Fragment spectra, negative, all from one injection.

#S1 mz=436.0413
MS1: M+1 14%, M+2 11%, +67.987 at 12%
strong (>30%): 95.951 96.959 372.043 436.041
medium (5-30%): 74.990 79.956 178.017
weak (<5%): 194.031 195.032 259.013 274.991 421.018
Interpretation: Putatively Glucoraphanin (C12H23NO10S3, [M-H]-): CS(=O)CCCCC(=NOS(=O)(=O)O)SC1OC(CO)C(O)C(O)C1O. Belongs to Organic oxygen compounds > Organooxygen compounds. Eluted at 7.6 min. CE 30.
Annotated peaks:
- m/z 436.041 precursor
- m/z 195.032 C6H11O5S- from *SC1OC(CO)C(O)C(O)C1O
- m/z 194.031 C6H12NO2S2-
- m/z 178.017 C5H8NO4S-
- m/z 96.959 HO4S- hydrogen sulfate
- m/z 74.990 C2H3OS-

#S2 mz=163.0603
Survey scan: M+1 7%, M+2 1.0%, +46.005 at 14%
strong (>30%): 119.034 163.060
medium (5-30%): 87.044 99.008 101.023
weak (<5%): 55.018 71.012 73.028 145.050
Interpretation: Tentative composition C6H11O5-. Eluted at 7.6 min. CE 30.
Annotated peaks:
- m/z 163.060 precursor
- m/z 119.034 C4H7O4- (loss of C2H4O)
- m/z 101.023 C4H5O3- (loss of C2H6O2)
- m/z 99.008 C4H3O3- (loss of C2H8O2)
- m/z 87.044 C4H7O2- (loss of C2H4O3)
- m/z 73.028 C3H5O2- (loss of C3H6O3)

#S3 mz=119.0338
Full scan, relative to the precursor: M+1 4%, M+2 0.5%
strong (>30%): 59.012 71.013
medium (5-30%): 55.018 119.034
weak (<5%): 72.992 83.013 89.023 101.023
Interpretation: Ion formula C4H7O4-; adduct and structure open. Eluted at 7.6 min. CE 30.
Annotated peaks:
- m/z 119.034 precursor
- m/z 71.013 C3H3O2- (loss of CH4O2)
- m/z 59.012 C2H3O2- (loss of C2H4O2)
- m/z 55.018 C3H3O- (loss of CH2O2 + H2O)

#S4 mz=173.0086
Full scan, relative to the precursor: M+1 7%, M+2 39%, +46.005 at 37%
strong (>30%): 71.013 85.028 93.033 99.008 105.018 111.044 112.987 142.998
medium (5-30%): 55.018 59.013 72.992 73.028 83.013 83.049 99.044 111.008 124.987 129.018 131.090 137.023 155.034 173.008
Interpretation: Ion formula C6H5O6-; adduct and structure open. Eluted at 7.6 min. CE 30.
Annotated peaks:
- m/z 173.008 precursor
- m/z 142.998 C5H3O5- (loss of CH2O)
- m/z 129.018 C5H5O4- (loss of CO2)
- m/z 112.987 C4HO4- (loss of C2H4O2)
- m/z 111.008 C5H3O3- (loss of CH2O3)
- m/z 99.008 C4H3O3- (loss of C2H2O3)
- m/z 85.028 C4H5O2- (loss of C2O4)
- m/z 83.013 C4H3O2- (loss of C2H2O4)
- m/z 73.028 C3H5O2- (loss of C3O4)
- m/z 72.992 C2HO3-
- m/z 71.013 C3H3O2-
- m/z 59.013 C2H3O2-
- m/z 55.018 C3H3O-

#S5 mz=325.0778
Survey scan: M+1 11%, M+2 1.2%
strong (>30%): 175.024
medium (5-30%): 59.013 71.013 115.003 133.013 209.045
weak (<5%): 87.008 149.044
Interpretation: C11H17O11-; most likely C11H18O11 as [M-H]-. No structure assigned. Eluted at 7.7 min. CE 30.
Annotated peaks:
- m/z 209.045 C10H9O5-
- m/z 175.024 C6H7O6-
- m/z 149.044 C5H9O5-
- m/z 133.013 C4H5O5-
- m/z 115.003 C4H3O4-
- m/z 87.008 C3H3O3-
- m/z 71.013 C3H3O2-
- m/z 59.013 C2H3O2-
Possible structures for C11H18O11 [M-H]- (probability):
- O=CC(O)C(O)C(O)C(O)C(=O)OC(C=O)C(O)C(O)CO 13%
- other 87%

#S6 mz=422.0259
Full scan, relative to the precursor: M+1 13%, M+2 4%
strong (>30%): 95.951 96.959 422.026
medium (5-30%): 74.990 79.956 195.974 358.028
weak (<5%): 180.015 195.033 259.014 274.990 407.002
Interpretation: Level 2: Glucoiberin | C11H21NO10S3 | [M-H]- | CS(=O)CCCC(=NOS(=O)(=O)O)SC1OC(CO)C(O)C(O)C1O. Class: Organic oxygen compounds / Organooxygen compounds. Eluted at 7.7 min. CE 30.
Annotated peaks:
- m/z 422.026 precursor
- m/z 195.974 C4H6NO4S2-
- m/z 195.033 C6H11O5S- from *SC1OC(CO)C(O)C(O)C1O
- m/z 96.959 HO4S- hydrogen sulfate
- m/z 74.990 C2H3OS-

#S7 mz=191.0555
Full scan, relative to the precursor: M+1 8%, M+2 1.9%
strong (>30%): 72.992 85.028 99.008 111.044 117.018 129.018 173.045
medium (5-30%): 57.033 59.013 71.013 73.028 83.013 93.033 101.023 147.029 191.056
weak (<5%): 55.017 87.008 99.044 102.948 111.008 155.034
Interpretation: Ion formula C7H11O6-; adduct and structure open. Eluted at 7.7 min. CE 30.
Annotated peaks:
- m/z 191.056 precursor
- m/z 173.045 C7H9O5- (loss of H2O)
- m/z 147.029 C5H7O5- (loss of C2H4O)
- m/z 129.018 C5H5O4- (loss of C2H6O2)
- m/z 117.018 C4H5O4- (loss of C3H6O2)
- m/z 111.044 C6H7O2- (loss of CH4O4)
- m/z 101.023 C4H5O3- (loss of C3H6O3)
- m/z 99.044 C5H7O2- (loss of C2H4O4)
- m/z 99.008 C4H3O3- (loss of C3H8O3)
- m/z 93.033 C6H5O- (loss of CH6O5)
- m/z 85.028 C4H5O2-
- m/z 83.013 C4H3O2-
- m/z 73.028 C3H5O2-
- m/z 72.992 C2HO3-
- m/z 71.013 C3H3O2-
- m/z 59.013 C2H3O2-
- m/z 57.033 C3H5O-

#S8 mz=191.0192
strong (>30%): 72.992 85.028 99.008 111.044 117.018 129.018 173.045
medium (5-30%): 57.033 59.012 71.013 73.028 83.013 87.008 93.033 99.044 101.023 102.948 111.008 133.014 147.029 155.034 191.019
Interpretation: Ion formula C6H7O7-; adduct and structure open. Eluted at 7.7 min. CE 30.
Annotated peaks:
- m/z 191.019 precursor
- m/z 147.029 C5H7O5- (loss of CO2)
- m/z 133.014 C4H5O5- (loss of C2H2O2)
- m/z 129.018 C5H5O4- (loss of CH2O3)
- m/z 117.018 C4H5O4- (loss of C2H2O3)
- m/z 111.008 C5H3O3- (loss of CH4O4)
- m/z 101.023 C4H5O3- (loss of C2H2O4)
- m/z 99.008 C4H3O3- (loss of C2H4O4)
- m/z 87.008 C3H3O3-
- m/z 85.028 C4H5O2-
- m/z 83.013 C4H3O2-
- m/z 73.028 C3H5O2-
- m/z 72.992 C2HO3-
- m/z 71.013 C3H3O2-
- m/z 59.012 C2H3O2-
- m/z 57.033 C3H5O-

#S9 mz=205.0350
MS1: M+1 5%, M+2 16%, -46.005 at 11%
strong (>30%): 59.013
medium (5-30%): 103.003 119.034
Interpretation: Ion formula C7H9O7-; adduct and structure open. Eluted at 7.8 min. CE 30.
Annotated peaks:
- m/z 119.034 C4H7O4- (loss of C3H2O3)
- m/z 103.003 C3H3O4-
- m/z 59.013 C2H3O2-

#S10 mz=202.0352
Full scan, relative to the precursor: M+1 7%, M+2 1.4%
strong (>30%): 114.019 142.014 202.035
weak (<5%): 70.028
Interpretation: Tentative composition C7H8NO6-. Eluted at 7.8 min. CE 30.
Annotated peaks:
- m/z 202.035 precursor
- m/z 142.014 C5H4NO4- (loss of C2H4O2)
- m/z 114.019 C4H4NO3- (loss of C3H4O3)

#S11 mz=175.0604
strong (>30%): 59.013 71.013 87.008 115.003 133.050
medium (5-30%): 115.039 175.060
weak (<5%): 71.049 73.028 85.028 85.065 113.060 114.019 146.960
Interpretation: Ion formula C7H11O5-; adduct and structure open. Eluted at 7.9 min. CE 30.
Annotated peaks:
- m/z 175.060 precursor
- m/z 133.050 C5H9O4- (loss of C2H2O)
- m/z 115.039 C5H7O3- (loss of C2H4O2)
- m/z 115.003 C4H3O4- (loss of C3H8O)
- m/z 87.008 C3H3O3- (loss of C4H8O2)
- m/z 71.013 C3H3O2-
- m/z 59.013 C2H3O2-

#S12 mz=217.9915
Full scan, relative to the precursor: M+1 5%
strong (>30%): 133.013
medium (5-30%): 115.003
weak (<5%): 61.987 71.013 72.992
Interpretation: Unassigned. Eluted at 7.9 min. CE 30.

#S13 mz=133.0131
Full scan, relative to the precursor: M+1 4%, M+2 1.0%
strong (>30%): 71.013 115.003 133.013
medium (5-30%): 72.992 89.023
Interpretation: Ion formula C4H5O5-; adduct and structure open. Eluted at 8.0 min. CE 30.
Annotated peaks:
- m/z 133.013 precursor
- m/z 115.003 C4H3O4- (loss of H2O)
- m/z 89.023 C3H5O3- (loss of CO2)
- m/z 72.992 C2HO3- (loss of C2H4O2)
- m/z 71.013 C3H3O2- (loss of CH2O3)

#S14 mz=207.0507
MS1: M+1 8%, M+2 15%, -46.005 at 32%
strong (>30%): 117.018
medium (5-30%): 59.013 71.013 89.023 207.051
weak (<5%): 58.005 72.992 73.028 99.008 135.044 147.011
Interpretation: Ion formula C7H11O7-; adduct and structure open. Eluted at 8.0 min. CE 30.
Annotated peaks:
- m/z 207.051 precursor
- m/z 117.018 C4H5O4- (loss of C3H6O3)
- m/z 89.023 C3H5O3-
- m/z 71.013 C3H3O2-
- m/z 59.013 C2H3O2-

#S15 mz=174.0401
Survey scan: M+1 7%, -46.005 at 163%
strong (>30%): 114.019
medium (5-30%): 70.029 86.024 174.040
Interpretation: Ion formula C6H8NO5-; adduct and structure open. Eluted at 8.0 min. CE 30.
Annotated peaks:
- m/z 174.040 precursor
- m/z 114.019 C4H4NO3- (loss of C2H4O2)
- m/z 86.024 C3H4NO2- (loss of C3H4O3)
- m/z 70.029 C3H4NO-

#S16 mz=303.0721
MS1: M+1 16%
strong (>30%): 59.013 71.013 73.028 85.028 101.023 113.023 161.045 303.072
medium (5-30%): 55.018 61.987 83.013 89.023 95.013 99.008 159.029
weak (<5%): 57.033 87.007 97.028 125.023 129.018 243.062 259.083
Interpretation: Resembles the [M-H]- spectrum of Phenylacetic acid + 2O, O-Hex (O=C(O)Cc1cc(O)ccc1OC1OC(CO)C(O)C(O)C1O, m/z 329.0878); the precursor differs by -C2H2. 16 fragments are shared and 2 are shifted. That gives C12H16O9 ([M-H]-). The scaffold is a hypothesis. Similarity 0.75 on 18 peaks. Eluted at 8.0 min. CE 30.
Annotated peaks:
- m/z 303.072 precursor
- m/z 161.045 C6H9O5-
- m/z 159.029 C6H7O5-
- m/z 113.023 C5H5O3-
- m/z 101.023 C4H5O3-
- m/z 99.008 C4H3O3-
- m/z 97.028 C5H5O2-
- m/z 95.013 C5H3O2-
- m/z 89.023 C3H5O3-
- m/z 87.007 C3H3O3-
- m/z 85.028 C4H5O2-
- m/z 83.013 C4H3O2-
- m/z 73.028 C3H5O2-
- m/z 71.013 C3H3O2-
- m/z 59.013 C2H3O2-
- m/z 57.033 C3H5O-
- m/z 55.018 C3H3O-

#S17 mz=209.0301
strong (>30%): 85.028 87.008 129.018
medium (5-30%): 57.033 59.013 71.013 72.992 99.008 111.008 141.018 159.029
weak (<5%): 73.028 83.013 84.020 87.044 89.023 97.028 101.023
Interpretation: Ion formula C6H9O8-; adduct and structure open. Eluted at 8.0 min. CE 30.
Annotated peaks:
- m/z 129.018 C5H5O4- (loss of CH4O4)
- m/z 111.008 C5H3O3- (loss of CH6O5)
- m/z 99.008 C4H3O3-
- m/z 89.023 C3H5O3-
- m/z 87.008 C3H3O3-
- m/z 85.028 C4H5O2-
- m/z 72.992 C2HO3-
- m/z 71.013 C3H3O2-
- m/z 59.013 C2H3O2-
- m/z 57.033 C3H5O-

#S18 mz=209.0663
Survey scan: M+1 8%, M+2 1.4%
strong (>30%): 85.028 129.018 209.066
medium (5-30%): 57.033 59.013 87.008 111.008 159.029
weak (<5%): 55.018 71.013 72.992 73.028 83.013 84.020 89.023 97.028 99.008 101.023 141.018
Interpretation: C7H13O7-; most likely C7H14O7 as [M-H]-. No structure assigned. Eluted at 8.0 min. CE 30.
Annotated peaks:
- m/z 209.066 precursor
- m/z 159.029 C6H7O5- (loss of CH6O2)
- m/z 141.018 C6H5O4- (loss of CH8O3)
- m/z 129.018 C5H5O4- (loss of C2H8O3)
- m/z 111.008 C5H3O3- (loss of C2H10O4)
- m/z 101.023 C4H5O3-
- m/z 99.008 C4H3O3-
- m/z 97.028 C5H5O2-
- m/z 89.023 C3H5O3-
- m/z 87.008 C3H3O3-
- m/z 85.028 C4H5O2-
- m/z 83.013 C4H3O2-
- m/z 72.992 C2HO3-
- m/z 71.013 C3H3O2-
- m/z 59.013 C2H3O2-
- m/z 57.033 C3H5O-
Possible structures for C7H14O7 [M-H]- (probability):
- 2,4,5,6-tetrahydroxy-3-methoxyhexanoic acid, COC(C(O)C(=O)O)C(O)C(O)CO (in silico) 12%
- COC(CO)C(O)C(O)C(O)C(=O)O (in silico) 3%
- other 85%

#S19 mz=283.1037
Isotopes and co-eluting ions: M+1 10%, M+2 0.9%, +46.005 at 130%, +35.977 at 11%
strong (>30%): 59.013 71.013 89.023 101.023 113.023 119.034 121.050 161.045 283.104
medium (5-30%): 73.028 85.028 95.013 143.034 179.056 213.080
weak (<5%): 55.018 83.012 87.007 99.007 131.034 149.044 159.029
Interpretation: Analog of Trehalose (OCC1OC(OC2OC(CO)C(O)C(O)C2O)C(O)C(O)C1O); mass difference -58.0055, -C2H2O2. (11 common, 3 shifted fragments) That gives C10H20O9 ([M-H]-). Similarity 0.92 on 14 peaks. Eluted at 8.0 min. CE 30.
Annotated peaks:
- m/z 283.104 precursor
- m/z 179.056 C6H11O6-
- m/z 161.045 C6H9O5-
- m/z 149.044 C5H9O5-
- m/z 143.034 C6H7O4-
- m/z 131.034 C5H7O4-
- m/z 121.050 C4H9O4-
- m/z 119.034 C4H7O4-
- m/z 113.023 C5H5O3-
- m/z 101.023 C4H5O3-
- m/z 99.007 C4H3O3-
- m/z 95.013 C5H3O2-
- m/z 89.023 C3H5O3-
- m/z 87.007 C3H3O3-
- m/z 85.028 C4H5O2-
- m/z 83.012 C4H3O2-
- m/z 73.028 C3H5O2-
- m/z 71.013 C3H3O2-
- m/z 59.013 C2H3O2-
- m/z 55.018 C3H3O-

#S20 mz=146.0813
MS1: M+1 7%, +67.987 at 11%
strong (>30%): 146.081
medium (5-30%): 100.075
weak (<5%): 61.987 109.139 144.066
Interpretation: Ion formula C6H12NO3-; adduct and structure open. Eluted at 8.0 min. CE 30.
Annotated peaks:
- m/z 146.081 precursor
- m/z 100.075 C5H10NO- (loss of CH2O2)

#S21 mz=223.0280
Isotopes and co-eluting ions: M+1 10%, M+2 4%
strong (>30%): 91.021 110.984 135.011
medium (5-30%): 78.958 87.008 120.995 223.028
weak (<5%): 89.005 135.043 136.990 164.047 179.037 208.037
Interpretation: C7H11O6S-; most likely C7H12O6S as [M-H]-. No structure assigned. Eluted at 8.1 min. CE 30.
Annotated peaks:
- m/z 223.028 precursor
- m/z 135.011 C4H7O3S- (loss of C3H4O3)
- m/z 120.995 C3H5O3S-
- m/z 91.021 C3H7OS-
- m/z 87.008 C3H3O3-
Possible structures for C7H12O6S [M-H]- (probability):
- O=C(O)C(O)CCSCC(O)C(=O)O (in silico) 16%
- CC(O)(CSCC(O)C(=O)O)C(=O)O (in silico) 3%
- other 81%

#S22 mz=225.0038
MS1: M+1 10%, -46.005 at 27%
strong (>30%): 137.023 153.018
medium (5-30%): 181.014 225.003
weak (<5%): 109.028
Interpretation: Ion formula C9H5O7-; adduct and structure open. Eluted at 8.1 min. CE 30.
Annotated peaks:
- m/z 225.003 precursor
- m/z 181.014 C8H5O5- (loss of CO2)
- m/z 153.018 C7H5O4- (loss of C2O3)
- m/z 137.023 C7H5O3- (loss of C2O4)

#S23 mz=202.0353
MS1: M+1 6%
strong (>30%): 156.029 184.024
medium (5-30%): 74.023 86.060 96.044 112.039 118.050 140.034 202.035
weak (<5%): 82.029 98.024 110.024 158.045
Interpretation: Ion formula C7H8NO6-; adduct and structure open. Class: Carboxylic acids and derivatives. Eluted at 8.2 min. CE 30.
Annotated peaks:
- m/z 202.035 precursor
- m/z 184.024 C7H6NO5- (loss of H2O)
- m/z 156.029 C6H6NO4- (loss of CH2O2)
- m/z 140.034 C6H6NO3- (loss of CH2O3)
- m/z 118.050 C4H8NO3- (loss of C3O3)
- m/z 112.039 C5H6NO2- (loss of C2H2O4)
- m/z 110.024 C5H4NO2- (loss of C2H4O4)
- m/z 98.024 C4H4NO2-
- m/z 96.044 C5H6NO-
- m/z 86.060 C4H8NO-
- m/z 82.029 C4H4NO-
- m/z 74.023 C2H4NO2-

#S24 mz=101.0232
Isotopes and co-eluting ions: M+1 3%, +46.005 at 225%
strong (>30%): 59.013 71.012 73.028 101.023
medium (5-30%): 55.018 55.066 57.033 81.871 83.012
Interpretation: Ion formula C4H5O3-; adduct and structure open. Eluted at 8.2 min. CE 30.
Annotated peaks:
- m/z 101.023 precursor
- m/z 83.012 C4H3O2- (loss of H2O)
- m/z 73.028 C3H5O2- (loss of CO)
- m/z 71.012 C3H3O2- (loss of CH2O)
- m/z 59.013 C2H3O2- (loss of C2H2O)
- m/z 57.033 C3H5O- (loss of CO2)
- m/z 55.018 C3H3O- (loss of CH2O2)

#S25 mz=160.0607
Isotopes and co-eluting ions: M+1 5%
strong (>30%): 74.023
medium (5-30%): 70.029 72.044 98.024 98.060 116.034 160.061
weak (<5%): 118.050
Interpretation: [M-H]- of C6H11NO4; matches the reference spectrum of CC(O)=NC(C(=O)O)C(C)O. No standard was run, so an isomer is possible. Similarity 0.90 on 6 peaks. Eluted at 8.2 min. CE 30.
Annotated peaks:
- m/z 160.061 precursor
- m/z 118.050 C4H8NO3- (loss of C2H2O)
- m/z 116.034 C4H6NO3- (loss of C2H4O)
- m/z 98.024 C4H4NO2- (loss of C2H6O2)
- m/z 74.023 C2H4NO2- glycinate
- m/z 72.044 C3H6NO- (loss of C3H4O3)
- m/z 70.029 C3H4NO- (loss of C3H6O3)

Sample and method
Organism or sample type: Arabidopsis thaliana
Instrument: Thermo Q Exactive HF hybrid Orbitrap
Material: plant tissue
Method: HILIC amide, negative mode
Project: Arabidopsis Nit1 knockout metabolomics
Repository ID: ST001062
